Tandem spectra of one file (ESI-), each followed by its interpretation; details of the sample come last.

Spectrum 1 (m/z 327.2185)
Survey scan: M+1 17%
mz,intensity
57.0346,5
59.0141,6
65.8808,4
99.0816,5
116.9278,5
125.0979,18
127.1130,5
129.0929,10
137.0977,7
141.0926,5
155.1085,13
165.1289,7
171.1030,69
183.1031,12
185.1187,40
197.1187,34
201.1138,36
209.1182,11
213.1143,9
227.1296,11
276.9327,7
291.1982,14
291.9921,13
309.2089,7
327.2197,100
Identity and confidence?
Likely formula C18H32O5 ([M-H]-, ion C18H31O5-). (p = 0.95). Elutes at 292 s. Collision energy 30.
Fragment ions: 57.0346 C3H5O-; 59.0141 C2H3O2-; 99.0816 C6H11O-; 125.0979 C8H13O-; 127.1130 C8H15O-; 129.0929 C7H13O2-; 137.0977 C9H13O-; 141.0926 C8H13O2-; 155.1085 C9H15O2-; 165.1289 C11H17O-; 171.1030 C9H15O3-; 183.1031 C10H15O3-; 185.1187 C10H17O3-; 197.1187 C11H17O3-; 201.1138 C10H17O4-; 209.1182 C12H17O3-; 213.1143 C11H17O4-; 227.1296 C12H19O4-; 291.1982 C18H27O3- loss of 2 H2O; 309.2089 C18H29O4- loss of H2O; 327.2197 C18H31O5- (precursor)

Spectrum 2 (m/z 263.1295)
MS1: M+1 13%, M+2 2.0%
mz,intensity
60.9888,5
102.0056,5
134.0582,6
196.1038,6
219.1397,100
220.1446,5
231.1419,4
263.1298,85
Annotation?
The ion is C15H19O4-. (p = 0.94). Elutes at 293 s. Collision energy 30.
Possible structures for C15H20O4 [M-H]- (probability): 0.27 Gamma-CEHC, Cc1c(O)cc2c(c1C)OC(C)(CCC(=O)O)CC2; 0.73 other
Fragment ions: 219.1397 C14H19O2- loss of CO2; 263.1298 C15H19O4- (precursor)

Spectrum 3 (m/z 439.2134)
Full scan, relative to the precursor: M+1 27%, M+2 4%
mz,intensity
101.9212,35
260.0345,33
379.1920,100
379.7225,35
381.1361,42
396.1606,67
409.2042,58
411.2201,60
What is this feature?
Tentative composition C26H31O6-. (p = 0.73). Elutes at 299 s. Collision energy 30.
Fragment ions: 260.0345 C13H8O6-•; 379.1920 C24H27O4- loss of C2H4O2; 381.1361 C22H21O6- loss of C4H10; 396.1606 C23H24O6-•; 409.2042 C25H29O5- loss of CH2O; 411.2201 C25H31O5- loss of CO

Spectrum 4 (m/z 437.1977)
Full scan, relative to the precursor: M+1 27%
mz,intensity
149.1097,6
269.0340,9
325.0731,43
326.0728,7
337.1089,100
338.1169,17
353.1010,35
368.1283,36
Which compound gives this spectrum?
Likely formula C26H30O6 ([M-H]-, ion C26H29O6-). (p = 0.98). Elutes at 305 s. Collision energy 30.
Possible structures for C26H30O6 [M-H]- (probability): 0.21 COC1Oc2ccc(CC=C(C)C)c(O)c2C(=O)c2c(O)cc(C)c(OCC=C(C)C)c21; 0.79 other
Fragment ions: 325.0731 C18H13O6-; 337.1089 C20H17O5-; 338.1169 C20H18O5-•; 368.1283 C21H20O6-•

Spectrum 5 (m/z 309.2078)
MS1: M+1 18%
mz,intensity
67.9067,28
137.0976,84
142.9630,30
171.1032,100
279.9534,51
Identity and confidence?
The ion is C18H29O4-. (p = 0.99). Elutes at 306 s. Collision energy 30.
Fragment ions: 137.0976 C9H13O-; 171.1032 C9H15O3-

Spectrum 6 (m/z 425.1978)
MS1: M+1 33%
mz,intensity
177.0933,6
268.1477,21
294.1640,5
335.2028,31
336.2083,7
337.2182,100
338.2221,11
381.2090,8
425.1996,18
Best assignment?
Likely formula C25H30O6 ([M-H]-, ion C25H29O6-). Class: Benzene and substituted derivatives. (p = 0.95). Elutes at 322 s. Collision energy 30.
Fragment ions: 177.0933 C11H13O2-; 268.1477 C18H20O2-•; 335.2028 C23H27O2- loss of C2H2O4; 337.2182 C23H29O2- loss of C2O4; 381.2090 C24H29O4- loss of CO2; 425.1996 C25H29O6- (precursor)

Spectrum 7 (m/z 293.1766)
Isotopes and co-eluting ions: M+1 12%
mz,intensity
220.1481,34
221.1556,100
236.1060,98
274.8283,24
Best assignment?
Likely formula C17H26O4 ([M-H]-, ion C17H25O4-). (p = 0.98). Elutes at 322 s. Collision energy 30.
Possible structures for C17H26O4 [M-H]- (probability): 0.36 CC(C)(C)C1=CC(O)(CCC(=O)O)C=C(C(C)(C)C)C1=O; 0.04 CCOC(=O)C1=CC(O)(C(C)(C)C)C(=O)C(C(C)(C)C)=C1; 0.04 (3,5-ditert-butyl-4-hydroxyphenyl) 3-hydroxypropanoate, CC(C)(C)c1cc(OC(=O)CCO)cc(C(C)(C)C)c1O; 0.56 other
Fragment ions: 220.1481 C14H20O2-•; 221.1556 C14H21O2- loss of C3H4O2; 236.1060 C13H16O4-•

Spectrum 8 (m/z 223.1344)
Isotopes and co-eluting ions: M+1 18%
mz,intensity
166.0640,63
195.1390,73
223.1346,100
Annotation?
Likely formula C13H20O3 ([M-H]-, ion C13H19O3-). (p = 0.99). Elutes at 334 s. Collision energy 30.
Fragment ions: 166.0640 C9H10O3-•; 195.1390 C12H19O2- loss of CO; 223.1346 C13H19O3- (precursor)

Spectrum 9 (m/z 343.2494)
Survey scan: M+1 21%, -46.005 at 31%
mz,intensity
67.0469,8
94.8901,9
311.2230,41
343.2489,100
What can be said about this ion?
The ion is C19H35O5-. (p = 0.98). Elutes at 337 s. Collision energy 30.
Fragment ions: 311.2230 C18H31O4- loss of CH4O; 343.2489 C19H35O5- (precursor)

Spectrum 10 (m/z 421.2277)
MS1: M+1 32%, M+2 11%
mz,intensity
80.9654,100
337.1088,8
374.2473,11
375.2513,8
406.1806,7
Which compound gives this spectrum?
Likely formula C20H38O7S ([M-H]-, ion C20H37O7S-). Class: Fatty Acyls. (p = 0.98). Elutes at 346 s. Collision energy 30.
Possible structures for C20H38O7S [M-H]- (probability): 0.30 Docusate, CCCCC(CC)COC(=O)CC(C(=O)OCC(CC)CCCC)S(=O)(=O)O; 0.11 1,4-dioctoxy-1,4-dioxobutane-2-sulfonic acid, CCCCCCCCOC(=O)CC(C(=O)OCCCCCCCC)S(=O)(=O)O; 0.08 CC(COC(=O)CC(C(=O)OCC(C)CC(C)(C)C)S(=O)(=O)O)CC(C)(C)C; 0.07 2,3-bis(2-ethylhexyl)-2-sulfobutanedioic acid, CCCCC(CC)CC(C(=O)O)C(CC(CC)CCCC)(C(=O)O)S(=O)(=O)O; 0.05 1,4-di(octan-4-yloxy)-1,4-dioxobutane-2-sulfonic acid, CCCCC(CCC)OC(=O)CC(C(=O)OC(CCC)CCCC)S(=O)(=O)O; 0.39 other
Fragment ions: 80.9654 HO3S-

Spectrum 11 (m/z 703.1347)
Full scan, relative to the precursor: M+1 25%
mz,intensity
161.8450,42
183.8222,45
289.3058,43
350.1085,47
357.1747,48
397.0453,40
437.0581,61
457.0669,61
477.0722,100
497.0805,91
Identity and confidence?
Best formula C26H31F3O19 as [M-H]-; not identified further. Elutes at 357 s. Collision energy 30.
Fragment ions: 397.0453 C10H15F2O14-; 457.0669 C12H19F2O16-

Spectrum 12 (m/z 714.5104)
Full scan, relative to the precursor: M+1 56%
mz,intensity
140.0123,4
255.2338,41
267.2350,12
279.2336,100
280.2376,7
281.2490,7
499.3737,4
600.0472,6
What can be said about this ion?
[M-H]- of PE 16:0_18:2, C39H74NO8P (rule-based lipid annotation). Elutes at 368 s. Collision energy 30.
Fragment ions: 140.0123 C2H7NO4P-; 255.2338 C16H31O2-; 279.2336 C18H31O2-; 281.2490 C18H33O2-

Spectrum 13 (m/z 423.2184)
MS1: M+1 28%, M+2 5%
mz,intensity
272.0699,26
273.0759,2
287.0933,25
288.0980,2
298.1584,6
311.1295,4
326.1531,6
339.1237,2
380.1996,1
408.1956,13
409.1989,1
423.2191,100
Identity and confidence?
Likely formula C26H32O5 ([M-H]-, ion C26H31O5-). (p = 0.99). Elutes at 387 s. Collision energy 30.
Possible structures for C26H32O5 [M-H]- (probability): 0.09 COc1c(O)c(C=O)c2c(c1C(C)C)C(=O)C1(C)C(CC=C(C)C1CC=C(C)C)C2=O; 0.07 COc1c(O)c(C=O)c2c(c1C(C)C)C(=O)C1(C)CC=C(C)C(CC=C(C)C)C1C2=O; 0.84 other
Fragment ions: 272.0699 C15H12O5-•; 287.0933 C16H15O5-; 298.1584 C19H22O3-•; 311.1295 C19H19O4-; 326.1531 C20H22O4-•; 339.1237 C20H19O5- loss of C6H12; 408.1956 C25H28O5-•; 423.2191 C26H31O5- (precursor)

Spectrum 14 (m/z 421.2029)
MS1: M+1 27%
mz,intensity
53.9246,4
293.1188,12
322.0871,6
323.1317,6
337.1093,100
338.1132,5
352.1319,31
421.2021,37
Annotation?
The ion is C26H29O5-. (p = 0.99). Elutes at 396 s. Collision energy 30.
Fragment ions: 293.1188 C19H17O3-; 337.1093 C20H17O5- loss of C6H12; 352.1319 C21H20O5-•; 421.2021 C26H29O5- (precursor)

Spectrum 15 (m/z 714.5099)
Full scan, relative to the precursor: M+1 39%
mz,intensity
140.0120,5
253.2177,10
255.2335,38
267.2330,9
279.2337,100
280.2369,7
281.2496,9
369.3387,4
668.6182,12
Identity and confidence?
Head-group and chain ions give phosphatidylethanolamine: PE 16:0_18:2, C39H74NO8P, [M-H]-. Elutes at 405 s. Collision energy 30.
Fragment ions: 140.0120 C2H7NO4P-; 253.2177 C16H29O2-; 255.2335 C16H31O2-; 267.2330 C17H31O2-; 279.2337 C18H31O2-; 281.2496 C18H33O2-; 369.3387 C23H45O3-

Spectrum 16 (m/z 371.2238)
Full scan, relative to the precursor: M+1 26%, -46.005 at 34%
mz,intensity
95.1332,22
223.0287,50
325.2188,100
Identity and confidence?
The ion is C23H31O4-. (p = 1.00). Elutes at 407 s. Collision energy 30.
Fragment ions: 325.2188 C22H29O2- loss of CH2O2

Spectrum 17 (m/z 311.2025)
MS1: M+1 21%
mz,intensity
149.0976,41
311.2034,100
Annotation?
Likely formula C21H28O2 ([M-H]-, ion C21H27O2-). Class: Benzene and substituted derivatives. (p = 0.99). Elutes at 408 s. Collision energy 30.
Possible structures for C21H28O2 [M-H]- (probability): 0.13 4-tert-butyl-2-[(5-tert-butyl-2-hydroxyphenyl)methyl]phenol, CC(C)(C)c1ccc(O)c(Cc2cc(C(C)(C)C)ccc2O)c1; 0.09 Cc1ccc(C(C)C)c(O)c1Cc1c(C)ccc(C(C)C)c1O; 0.05 2-tert-butyl-6-[(3-tert-butyl-2-hydroxyphenyl)methyl]phenol, CC(C)(C)c1cccc(Cc2cccc(C(C)(C)C)c2O)c1O; 0.04 4-butan-2-yl-2-[(5-butan-2-yl-2-hydroxyphenyl)methyl]phenol, CCC(C)c1ccc(O)c(Cc2cc(C(C)CC)ccc2O)c1; 0.03 Cc1cc(Cc2cc(C)c(C(C)C)cc2O)c(O)cc1C(C)C; 0.66 other
Fragment ions: 149.0976 C10H13O-; 311.2034 C21H27O2- (precursor)

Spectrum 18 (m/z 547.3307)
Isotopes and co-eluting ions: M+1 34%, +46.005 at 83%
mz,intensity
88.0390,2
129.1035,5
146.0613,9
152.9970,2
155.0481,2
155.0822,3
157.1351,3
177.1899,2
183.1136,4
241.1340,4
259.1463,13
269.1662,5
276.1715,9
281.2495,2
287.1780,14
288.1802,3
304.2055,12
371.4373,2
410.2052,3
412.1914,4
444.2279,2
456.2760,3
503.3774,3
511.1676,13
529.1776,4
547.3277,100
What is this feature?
Likely formula C32H44N4O4 ([M-H]-, ion C32H43N4O4-). Class: Carboxylic acids and derivatives. (p = 0.93). Elutes at 408 s. Collision energy 30.
Fragment ions: 129.1035 C6H13N2O-; 146.0613 C9H8NO-; 155.0822 C7H11N2O2-; 157.1351 C8H17N2O-; 183.1136 C9H15N2O2-; 259.1463 C15H19N2O2-; 269.1662 C17H21N2O-; 276.1715 C15H22N3O2-; 281.2495 C18H33O2-; 287.1780 C17H23N2O2-; 304.2055 C19H28O3-•; 456.2760 C25H36N4O4-•; 547.3277 C32H43N4O4- (precursor)

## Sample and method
Instrument: Thermo Orbitrap Exploris 120
Treatment: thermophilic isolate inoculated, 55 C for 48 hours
Material: sterilized milk culture
Method: negative ion mode
Group: thermophile
Strain: isolate GR1
Sample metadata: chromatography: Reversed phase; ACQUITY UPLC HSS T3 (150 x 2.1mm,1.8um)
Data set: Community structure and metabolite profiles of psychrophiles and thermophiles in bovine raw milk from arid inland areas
